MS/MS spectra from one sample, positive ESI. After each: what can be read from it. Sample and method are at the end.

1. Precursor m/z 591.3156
162.9926 3
181.0084 4
199.0209 10 C6H8NaO6+
211.0190 3
217.0307 4 C6H10NaO7+
217.1926 4
397.2990 4
415.2803 57 C24H40NaO4+
416.2844 2
416.7380 2
428.2382 3
582.2522 3
591.3129 100 precursor
Likely formula C30H48O10 ([M+Na]+, ion C30H48NaO10+). Likely class: Steroids and steroid derivatives. (p = 0.90).
Chance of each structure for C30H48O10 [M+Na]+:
chenodeoxycholoyl-24-O-(beta-glucuronate), CC(CCC(=O)OC1OC(C(=O)O)C(O)C(O)C1O)C1CCC2C3C(O)CC4CC(O)CCC4(C)C3CCC12C 18%
hyodeoxycholate 6-O-(beta-glucuronate), CC(CCC(=O)O)C1CCC2C3CC(OC4OC(C(=O)O)C(O)C(O)C4O)C4CC(O)CCC4(C)C3CCC12C 10%
CC(CCC(=O)O)C1CCC2C3C(O)CC4CC(OC5OC(C(=O)O)C(O)C(O)C5O)CCC4(C)C3CCC12C 7%
deoxycholoyl-24-O-(beta-glucuronate), CC(CCC(=O)OC1OC(C(=O)O)C(O)C(O)C1O)C1CCC2C3CCC4CC(O)CCC4(C)C3CC(O)C12C 7%
something else 58%

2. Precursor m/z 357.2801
81.0701 71 C6H9+
83.0858 48 C6H11+
93.0690 75 C7H9+
99.0428 63
105.0707 100 C8H9+
109.0993 89
121.0998 78
135.1166 74 C10H15+
161.1324 54 C12H17+
163.1483 45 C12H19+
175.1481 52 C13H19+
201.1628 71 C15H21+
203.1818 48
211.1265 42
215.1809 66
247.1696 43 C16H23O2+
261.1836 67 C17H25O2+ loss of C7H12
321.2596 45
Ion formula C24H37O2+; adduct and structure open. (p = 0.98).

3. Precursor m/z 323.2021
81.0700 23 C6H9+
105.0700 22 C8H9+
117.0695 28 C9H9+
119.0866 5
131.0854 100 C10H11+
145.1011 7 C11H13+
163.0757 19 C10H11O2+
173.1316 26 C13H17+
Ion formula C22H27O2+; adduct and structure open. (p = 0.99).

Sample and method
Organism: Homo sapiens
Instrument: 6545 Q-TOF LC/MS
Sample: dose: 10 uL injection
Data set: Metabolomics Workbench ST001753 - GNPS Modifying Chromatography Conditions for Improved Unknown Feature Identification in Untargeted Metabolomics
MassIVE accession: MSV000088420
